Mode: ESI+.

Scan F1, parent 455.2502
70.0660  65 (C4H8N+),
72.0817  11 (C4H10N+),
86.0972  28 (C5H12N+),
110.0721  9 (C5H8N3+),
116.0712  32 (C5H10NO2+),
144.1022  7 (C7H14NO2+),
156.0772  4 (C6H10N3O2+),
183.1498  4 (C10H19N2O+),
199.1082  26 (C9H15N2O3+),
213.1242  9 (C10H17N2O3+),
226.1207  5,
227.1032  100 (C10H15N2O4+),
229.1556  33 (C11H21N2O3+),
275.1397  17 (C15H19N2O3+),
281.1494  5,
293.1522  6,
340.1870  13 (C16H26N3O5+),
437.2073  5
Best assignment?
C21H35N4O7+; most likely C21H34N4O7 as [M+H]+. No structure assigned. Class: Polypeptides. Retention time: 7.1 min.

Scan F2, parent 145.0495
71.0500  23 (C4H7O+ (loss of C2H2O3)),
81.0343  7 (C5H5O+ (loss of CH2O2 + H2O)),
85.0292  6 (C4H5O2+ (loss of C2H4O2)),
99.0447  100 (C5H7O2+ (loss of CH2O2)),
103.9563  5,
121.9667  28,
127.0395  31 (C6H7O3+ (loss of H2O)),
145.0502  19 (C6H9O4+ precursor)
Which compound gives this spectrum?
The ion is C6H9O4+. Retention time: 7.4 min.

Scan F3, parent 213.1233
61.0293  2 (C2H5O2+),
70.0659  14 (C4H8N+),
72.0815  3 (C4H10N+),
86.0972  5 (C5H12N+),
116.0711  4 (C5H10NO2+ (loss of C5H7NO)),
123.0921  2 (C7H11N2+ (loss of C3H6O3)),
135.0921  23 (C8H11N2+ (loss of C2H6O3)),
149.1078  8 (C9H13N2+ (loss of CH2O2 + H2O)),
151.0867  3 (C8H11N2O+ (loss of C2H6O2)),
165.1027  3 (C9H13N2O+ (loss of CH4O2)),
167.0603  3,
177.1026  44 (C10H13N2O+ (loss of 2 H2O)),
185.0715  28,
195.0560  17,
195.1132  40 (C10H15N2O2+ (loss of H2O)),
213.1239  100 (C10H17N2O3+ precursor)
What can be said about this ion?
The ion is C10H17N2O3+. Class: Diazines. May be an in-source fragment. Retention time: 7.4 min.

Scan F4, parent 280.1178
70.0660  59 (C4H8N+),
71.0693  13,
72.0816  12 (C4H10N+),
86.0972  20 (C5H12N+),
98.0608  13 (C5H8NO+),
120.0814  15 (C8H10N+),
130.0504  13 (C5H8NO3+),
154.0866  13 (C8H12NO2+),
163.1236  19,
166.0500  15 (C8H8NO3+),
166.0867  12 (C9H12NO2+),
177.1033  13,
188.0714  14 (C11H10NO2+ (loss of C3H8O3)),
202.0863  13 (C12H12NO2+ (loss of C2H6O3)),
220.0979  23 (C12H14NO3+ (loss of C2H4O2)),
234.0767  16 (C12H12NO4+ (loss of C2H6O)),
234.1109  15,
244.0986  15 (C14H14NO3+ (loss of 2 H2O)),
262.0718  13,
262.1078  78 (C14H16NO4+ (loss of H2O)),
262.1537  36,
280.1188  100 (C14H18NO5+ precursor)
What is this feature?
The ion is C14H18NO5+. Retention time: 7.1 min.

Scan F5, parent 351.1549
70.0659  34 (C4H8N+),
72.0816  15 (C4H10N+),
81.0343  8 (C5H5O+),
83.0500  12 (C5H7O+),
84.0452  7 (C4H6NO+),
84.0814  8 (C5H10N+),
86.0973  17 (C5H12N+),
96.0452  18 (C5H6NO+),
109.0289  7 (C6H5O2+),
110.0719  9,
116.0711  19 (C5H10NO2+),
140.0713  7 (C7H10NO2+),
165.1025  8 (C9H13N2O+),
166.0870  8 (C9H12NO2+),
177.0546  14 (C10H9O3+),
207.1133  10 (C11H15N2O2+),
273.1238  11 (C15H17N2O3+ (loss of C2H6O3)),
287.0931  19 (C16H15O5+ (loss of CH8N2O)),
315.1347  8 (C17H19N2O4+ (loss of 2 H2O)),
333.1469  15 (C17H21N2O5+ (loss of H2O)),
333.1876  10,
351.1548  100 (C17H23N2O6+ precursor)
Which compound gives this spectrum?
Ion formula probably C17H23N2O6+. Retention time: 7.3 min.

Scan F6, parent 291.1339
86.0972  6 (C5H12N+),
98.0971  100 (C6H12N+),
132.0846  12,
168.0660  14 (C8H10NO3+),
256.0973  38 (C15H14NO3+ (loss of H2O + NH3)),
273.1261  6,
274.1080  56 (C15H16NO4+ (loss of NH3)),
291.1365  47 (C15H19N2O4+ precursor)
Which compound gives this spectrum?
C15H19N2O4+; most likely C15H18N2O4 as [M+H]+. No structure assigned. Retention time: 7.4 min.

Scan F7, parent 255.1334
135.0921  10 (C8H11N2+),
147.0921  6 (C9H11N2+),
149.1078  10 (C9H13N2+),
151.0868  4 (C8H11N2O+),
159.0922  8 (C10H11N2+ (loss of C2H8O4)),
165.1029  6 (C9H13N2O+ (loss of C3H6O3)),
177.1028  100 (C10H13N2O+ (loss of C2H6O3)),
195.1132  54 (C10H15N2O2+ (loss of C2H4O2)),
213.1240  10 (C10H17N2O3+ (loss of C2H2O)),
237.1240  63 (C12H17N2O3+ (loss of H2O)),
255.1346  27 (C12H19N2O4+ precursor)
Annotation?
The ion is C12H19N2O4+. Retention time: 7.3 min.

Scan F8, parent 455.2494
70.0660  41 (C4H8N+),
72.0816  4 (C4H10N+),
86.0973  15 (C5H12N+),
109.0400  7 (C5H5N2O+),
116.0712  24 (C5H10NO2+),
199.1083  27 (C9H15N2O3+),
227.1035  100 (C10H15N2O4+),
229.1556  16 (C11H21N2O3+),
231.0975  6,
340.1878  13 (C16H26N3O5+),
371.1604  6
Annotation?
C21H35N4O7+; most likely C21H34N4O7 as [M+H]+. No structure assigned. Class: Polypeptides. Retention time: 7.5 min.
Ranked candidates for C21H34N4O7 [M+H]+: CCC(C)C(NC(=O)C(CCC(=O)O)NC(=O)C1CCCN1)C(=O)N1CCCC1C(=O)O (in silico) (0.07); CC(C)CC(NC(=O)C(CCC(=O)O)NC(=O)C1CCCN1)C(=O)N1CCCC1C(=O)O (in silico) (0.04); not listed (0.89)

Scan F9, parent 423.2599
70.0660  100 (C4H8N+),
71.0693  6,
72.0816  11 (C4H10N+),
86.0972  18 (C5H12N+),
96.0452  7 (C5H6NO+),
110.0720  7 (C5H8N3+),
116.0712  15 (C5H10NO2+),
120.0814  17 (C8H10N+),
126.0554  6 (C6H8NO2+),
147.0770  8 (C5H11N2O3+),
166.0865  7 (C9H12NO2+),
173.1296  7 (C8H17N2O2+),
183.1498  15 (C10H19N2O+),
195.1132  6 (C10H15N2O2+),
199.1084  7 (C9H15N2O3+),
211.1448  11 (C11H19N2O2+),
213.1241  92 (C10H17N2O3+),
227.1031  13 (C10H15N2O4+),
229.1561  5 (C11H21N2O3+),
244.1303  7 (C10H18N3O4+),
326.2082  9 (C16H28N3O4+ (loss of C5H7NO)),
356.1458  5
Which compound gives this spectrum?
C21H35N4O5+; most likely C21H34N4O5 as [M+H]+. No structure assigned. Class: Polypeptides. Retention time: 7.3 min.

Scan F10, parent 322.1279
111.0447  9 (C6H7O2+),
124.0398  13 (C6H6NO2+),
137.0601  6 (C8H9O2+),
148.0762  14 (C9H10NO+),
163.0406  10 (C9H7O3+),
163.0758  100 (C10H11O2+),
188.0711  25 (C11H10NO2+),
190.0871  6 (C11H12NO2+),
198.0917  28 (C13H12NO+),
202.0867  7 (C12H12NO2+),
216.0663  72 (C12H10NO3+),
216.1016  21,
226.0870  73 (C14H12NO2+ (loss of C2H8O4)),
240.1025  25 (C15H14NO2+ (loss of CH6O4)),
244.0974  62 (C14H14NO3+ (loss of C2H6O3)),
256.0971  9 (C15H14NO3+ (loss of CH6O3)),
258.1129  18 (C15H16NO3+ (loss of CH2O2 + H2O)),
268.0975  77 (C16H14NO3+ (loss of 3 H2O)),
286.1084  67 (C16H16NO4+ (loss of 2 H2O)),
286.1620  8,
304.1193  19 (C16H18NO5+ (loss of H2O)),
322.1305  22 (C16H20NO6+ precursor)
Identity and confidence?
C16H20NO6+; most likely C16H19NO6 as [M+H]+. No structure assigned. Retention time: 7.2 min.

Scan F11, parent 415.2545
70.0660  8 (C4H8N+),
72.0816  100 (C4H10N+),
86.0972  14 (C5H12N+),
116.0712  36 (C5H10NO2+),
183.1134  17 (C9H15N2O2+),
201.1239  14 (C9H17N2O3+),
215.1397  13 (C10H19N2O3+),
282.1822  8 (C14H24N3O3+)
What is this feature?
C19H35N4O6+; most likely C19H34N4O6 as [M+H]+. No structure assigned. Retention time: 7.4 min.
Ranked candidates for C19H34N4O6 [M+H]+: CCC(C)C(N)C(=O)NC(CO)C(=O)NC(C(=O)N1CCCC1C(=O)O)C(C)C (in silico) (0.16); not listed (0.84)

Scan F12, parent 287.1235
69.0707  7 (C5H9+),
86.0972  7 (C5H12N+),
97.0655  9 (C6H9O+),
116.0713  5 (C5H10NO2+),
128.0712  10 (C6H10NO2+),
143.0457  7 (C5H7N2O3+),
144.1024  8 (C7H14NO2+),
157.0612  7 (C6H9N2O3+),
171.0406  15 (C6H7N2O4+),
185.0563  24 (C7H9N2O4+),
199.1082  100 (C9H15N2O3+ (loss of C3H4O3)),
223.1085  13 (C11H15N2O3+ (loss of CH2O2 + H2O)),
227.1034  21 (C10H15N2O4+ (loss of C2H4O2)),
241.1190  12 (C11H17N2O4+ (loss of CH2O2)),
259.1076  5,
269.1140  43 (C12H17N2O5+ (loss of H2O)),
270.1158  4
What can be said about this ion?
C12H19N2O6+; most likely C12H18N2O6 as [M+H]+. No structure assigned. Retention time: 7.5 min.

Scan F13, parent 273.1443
70.0659  24 (C4H8N+),
81.0342  22 (C5H5O+),
86.0971  88 (C5H12N+),
111.0447  32 (C6H7O2+),
114.0919  55 (C6H12NO+),
144.1023  35 (C7H14NO2+),
150.0554  38 (C8H8NO2+),
153.0665  25 (C7H9N2O2+),
155.1183  86 (C8H15N2O+),
163.0870  38 (C9H11N2O+),
171.0769  32 (C7H11N2O3+),
183.1133  58 (C9H15N2O2+ (loss of C3H6O3)),
195.0922  23,
199.0719  22 (C8H11N2O4+ (loss of C4H10O)),
199.1079  22 (C9H15N2O3+ (loss of C3H6O2)),
201.1240  32 (C9H17N2O3+ (loss of C3H4O2)),
209.1285  27 (C11H17N2O2+ (loss of CH2O2 + H2O)),
211.1080  27 (C10H15N2O3+ (loss of C2H6O2)),
227.1398  100 (C11H19N2O3+ (loss of CH2O2)),
228.1233  23 (C11H18NO4+ (loss of CH3NO)),
229.1186  39 (C10H17N2O4+ (loss of C2H4O)),
255.1126  89
What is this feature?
The ion is C12H21N2O5+. Class: Carboxylic acids and derivatives. Retention time: 7.2 min.

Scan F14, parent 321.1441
70.0660  42 (C4H8N+),
86.0973  8 (C5H12N+),
98.0607  16 (C5H8NO+),
109.0292  8 (C6H5O2+),
112.0763  41 (C6H10NO+),
114.0554  6 (C5H8NO2+),
116.0712  21 (C5H10NO2+),
128.0712  87 (C6H10NO2+),
140.0712  20 (C7H10NO2+),
162.0576  8,
162.0916  19 (C10H12NO+),
178.0866  8 (C10H12NO2+),
190.0539  8,
219.1134  6 (C12H15N2O2+),
221.0937  7 (C11H13N2O3+),
231.1141  8 (C13H15N2O2+ (loss of C3H6O3)),
243.1138  10 (C14H15N2O2+ (loss of C2H6O3)),
258.1345  7,
275.1400  46 (C15H19N2O3+ (loss of CH2O2)),
285.1242  19 (C16H17N2O3+ (loss of 2 H2O)),
303.1355  47 (C16H19N2O4+ (loss of H2O)),
321.1460  100 (C16H21N2O5+ precursor)
Identity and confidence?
The ion is C16H21N2O5+. Class: Carboxylic acids and derivatives. Retention time: 7.4 min.

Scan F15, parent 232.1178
57.0707  26 (C4H9+),
84.0452  20 (C4H6NO+),
85.0655  25 (C5H9O+),
86.0971  6 (C5H12N+),
98.0607  12 (C5H8NO+),
102.0557  21 (C4H8NO2+),
120.0815  6 (C8H10N+),
121.0847  7,
130.0503  66 (C5H8NO3+),
147.0920  26,
148.0608  100 (C5H10NO4+ (loss of C5H8O)),
187.0960  5,
204.0663  5,
214.1077  9 (C10H16NO4+ (loss of H2O)),
214.1441  5,
232.1181  25 (C10H18NO5+ precursor)
Which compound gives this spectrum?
C10H18NO5+; most likely C10H17NO5 as [M+H]+. No structure assigned. Class: Carboxylic acids and derivatives. Retention time: 7.3 min.

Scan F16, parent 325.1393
70.0659  43 (C4H8N+),
72.0818  12 (C4H10N+),
81.0343  15 (C5H5O+),
86.0970  15 (C5H12N+),
110.0718  7,
116.0711  47 (C5H10NO2+),
147.0921  7 (C9H11N2+),
164.1067  10,
175.0754  7 (C11H11O2+),
177.1031  18 (C10H13N2O+),
183.1128  10 (C9H15N2O2+),
191.0827  33 (C10H11N2O2+),
193.1705  10 (C12H21N2+),
195.1135  7 (C10H15N2O2+),
212.1301  11,
247.0607  27 (C13H11O5+ (loss of C2H10N2O)),
265.0707  31,
277.0724  9,
279.1362  9 (C14H19N2O4+ (loss of CH2O2)),
307.1301  31 (C15H19N2O5+ (loss of H2O)),
307.1667  11,
325.1404  100 (C15H21N2O6+ precursor)
Annotation?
Ion formula probably C15H21N2O6+. Retention time: 7.4 min.

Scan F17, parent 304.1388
86.0972  10 (C5H12N+),
88.0401  5 (C3H6NO2+),
97.0291  22 (C5H5O2+),
114.0919  29 (C6H12NO+),
132.1022  8 (C6H14NO2+),
136.0762  4 (C8H10NO+),
142.0868  14 (C7H12NO2+),
143.0583  9,
144.1024  17 (C7H14NO2+),
145.1059  10,
160.0974  33 (C7H14NO3+),
194.1181  61 (C11H16NO2+),
210.1131  11 (C11H16NO3+ (loss of C2H6O4)),
212.1288  33 (C11H18NO3+ (loss of C2H4O4)),
230.1396  17 (C11H20NO4+ (loss of C2H2O3)),
240.1239  8 (C12H18NO4+ (loss of CH2O2 + H2O)),
258.0770  9,
258.1343  100 (C12H20NO5+ (loss of CH2O2)),
263.1393  5,
268.1193  9 (C13H18NO5+ (loss of 2 H2O)),
286.0748  5,
304.1393  10 (C13H22NO7+ precursor)
What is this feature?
The ion is C13H22NO7+. Class: Carboxylic acids and derivatives. Retention time: 7.5 min.

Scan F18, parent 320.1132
70.0660  50 (C4H8N+),
81.0343  9 (C5H5O+),
83.0499  24 (C5H7O+),
86.0972  12 (C5H12N+),
111.0447  100 (C6H7O2+),
112.0764  51 (C6H10NO+),
116.0712  16 (C5H10NO2+),
121.0655  31 (C8H9O+),
123.0447  12 (C7H7O2+),
124.0399  33 (C6H6NO2+),
127.0873  15,
140.0710  25 (C7H10NO2+),
149.0603  26 (C9H9O2+),
150.0918  21 (C9H12NO+),
153.0551  75 (C8H9O3+),
162.0915  10 (C10H12NO+),
176.0709  9 (C10H10NO2+),
260.0976  10,
274.1092  14 (C15H16NO4+ (loss of CH2O2)),
292.0815  16,
302.1040  15 (C16H16NO5+ (loss of H2O)),
320.1149  52 (C16H18NO6+ precursor)
Which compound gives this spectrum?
The ion is C16H18NO6+. Retention time: 7.4 min.

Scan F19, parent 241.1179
70.0660  7 (C4H8N+),
72.0816  5 (C4H10N+),
84.0452  7 (C4H6NO+),
84.0816  5 (C5H10N+),
86.0971  5 (C5H12N+),
128.0347  16 (C5H6NO3+),
135.0922  64 (C8H11N2+),
144.1024  5 (C7H14NO2+ (loss of C4H3NO2)),
151.0871  14 (C8H11N2O+ (loss of C3H6O3)),
163.0871  89 (C9H11N2O+ (loss of C2H6O3)),
169.0976  6 (C8H13N2O2+ (loss of C3H4O2)),
177.1031  6 (C10H13N2O+ (loss of CH2O2 + H2O)),
181.0977  100 (C9H13N2O2+ (loss of C2H4O2)),
195.1137  8 (C10H15N2O2+ (loss of CH2O2)),
196.0973  4 (C10H14NO3+ (loss of CH3NO)),
223.1086  43 (C11H15N2O3+ (loss of H2O))
Best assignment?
The ion is C11H17N2O4+. Retention time: 7.2 min.

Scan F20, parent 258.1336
70.0660  5 (C4H8N+),
81.0342  12 (C5H5O+),
84.0451  26 (C4H6NO+),
86.0972  8 (C5H12N+),
96.0452  4 (C5H6NO+),
97.0291  11 (C5H5O2+),
112.0763  9 (C6H10NO+),
113.0796  5,
120.0812  100 (C8H10N+),
143.0582  14,
154.0867  4 (C8H12NO2+),
186.0921  12 (C12H12NO+ (loss of H8O4)),
210.1133  5 (C11H16NO3+ (loss of CH4O2)),
212.1285  25 (C11H18NO3+ (loss of CH2O2)),
213.1232  6,
231.1135  24,
258.1360  23 (C12H20NO5+ precursor)
What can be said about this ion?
The ion is C12H20NO5+. Retention time: 7.3 min.

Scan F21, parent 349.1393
70.0660  55 (C4H8N+),
84.0452  11 (C4H6NO+),
86.0972  14 (C5H12N+),
97.0292  34 (C5H5O2+),
110.0716  10,
116.0714  12 (C5H10NO2+),
120.0814  15 (C8H10N+),
148.0760  11 (C9H10NO+),
185.0723  14 (C11H9N2O+),
207.1136  11 (C11H15N2O2+),
217.0979  18 (C12H13N2O2+),
230.1192  12 (C14H16NO2+),
235.1077  12,
236.0555  12 (C11H10NO5+),
243.0768  13 (C13H11N2O3+),
254.0818  53 (C15H12NO3+ (loss of C2H9NO3)),
271.1089  14 (C15H15N2O3+ (loss of C2H6O3)),
285.1240  19 (C16H17N2O3+ (loss of CH2O2 + H2O)),
303.1374  11,
313.1205  12 (C17H17N2O4+ (loss of 2 H2O)),
331.1302  100 (C17H19N2O5+ (loss of H2O)),
349.1391  72 (C17H21N2O6+ precursor)
Identity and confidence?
The ion is C17H21N2O6+. Retention time: 7.5 min.

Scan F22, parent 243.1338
84.0451  18 (C4H6NO+),
84.0815  7 (C5H10N+),
86.0971  100 (C5H12N+),
91.0549  7 (C7H7+),
129.0663  8 (C5H9N2O2+),
141.0662  8 (C6H9N2O2+),
197.1288  64 (C10H17N2O2+ (loss of CH2O2)),
197.1642  5,
198.0919  5,
225.1241  23 (C11H17N2O3+ (loss of H2O))
Which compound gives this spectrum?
C11H19N2O4+; most likely C11H18N2O4 as [M+H]+. No structure assigned. Class: Carboxylic acids and derivatives. Retention time: 7.2 min.
Ranked candidates for C11H18N2O4 [M+H]+: 3-(5-butan-2-yl-3,6-dioxopiperazin-2-yl)propanoic acid, CCC(C)C1NC(=O)C(CCC(=O)O)NC1=O (0.04); PyroglutamylIsoleucine, CCC(C)C(NC(=O)C1CCC(=O)N1)C(=O)O (0.04); Pyroglutamylleucine, CC(C)CC(NC(=O)C1CCC(=O)N1)C(=O)O (0.04); not listed (0.88)

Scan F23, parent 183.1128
123.0922  10 (C7H11N2+ (loss of C2H4O2)),
135.0921  11 (C8H11N2+ (loss of CH4O2)),
139.0870  3 (C7H11N2O+ (loss of C2H4O)),
165.1029  65 (C9H13N2O+ (loss of H2O)),
183.1134  100 (C9H15N2O2+ precursor)
Which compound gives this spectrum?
The ion is C9H15N2O2+. Retention time: 7.4 min.

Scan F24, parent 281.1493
70.0660  10 (C4H8N+),
72.0816  12 (C4H10N+),
86.0972  5 (C5H12N+),
90.0557  2 (C3H8NO2+),
96.0451  11 (C5H6NO+),
124.0757  2 (C7H10NO+),
127.0758  3 (C7H11O2+),
148.1129  3 (C10H14N+),
154.0868  15 (C8H12NO2+),
168.0659  4 (C8H10NO3+),
181.0980  5 (C9H13N2O2+),
195.1134  22 (C10H15N2O2+ (loss of C4H6O2)),
203.1184  3 (C12H15N2O+ (loss of C2H6O3)),
209.0927  13 (C10H13N2O3+ (loss of C4H8O)),
215.1186  8 (C13H15N2O+ (loss of CH6O3)),
217.1339  4 (C13H17N2O+ (loss of CH2O2 + H2O)),
235.1450  7 (C13H19N2O2+ (loss of CH2O2)),
245.1289  15 (C14H17N2O2+ (loss of 2 H2O)),
253.1552  4 (C13H21N2O3+ (loss of CO)),
263.1395  18 (C14H19N2O3+ (loss of H2O)),
264.1248  3 (C14H18NO4+ (loss of NH3)),
281.1518  100 (C14H21N2O4+ precursor)
Identity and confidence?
The ion is C14H21N2O4+. Retention time: 7.4 min.

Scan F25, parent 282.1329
70.0660  12 (C4H8N+),
72.0816  20 (C4H10N+),
86.0972  16 (C5H12N+),
87.0449  12 (C4H7O2+),
96.0450  41 (C5H6NO+),
97.0485  17,
112.0399  15 (C5H6NO2+),
121.0290  9 (C7H5O2+),
124.0400  14 (C6H6NO2+),
137.0603  12 (C8H9O2+),
144.1025  20 (C7H14NO2+),
150.0554  18 (C8H8NO2+),
153.0549  19 (C8H9O3+),
159.1214  13,
168.0663  13 (C8H10NO3+),
194.0815  9 (C10H12NO3+ (loss of C4H8O2)),
223.0965  8 (C12H15O4+ (loss of C2H5NO)),
236.0947  9,
236.1506  19,
264.0885  8,
264.1237  30 (C14H18NO4+ (loss of H2O)),
282.1338  100 (C14H20NO5+ precursor)
What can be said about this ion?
Ion formula probably C14H20NO5+. Retention time: 7.1 min.

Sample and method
Source given for the study: cereal vinegar sediment (food)
Instrument: Q Exactive HF-X
Preparation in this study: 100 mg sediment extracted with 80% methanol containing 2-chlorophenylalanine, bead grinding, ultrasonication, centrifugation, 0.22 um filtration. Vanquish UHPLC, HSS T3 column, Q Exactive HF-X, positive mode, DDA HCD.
Run details: method: positive mode, HSS T3, Q Exactive HF-X; extract: 80% methanol; material: cereal vinegar sediment
Dataset: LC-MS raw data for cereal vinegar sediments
Keywords: cereal vinegar sediment, LC-MS
Repository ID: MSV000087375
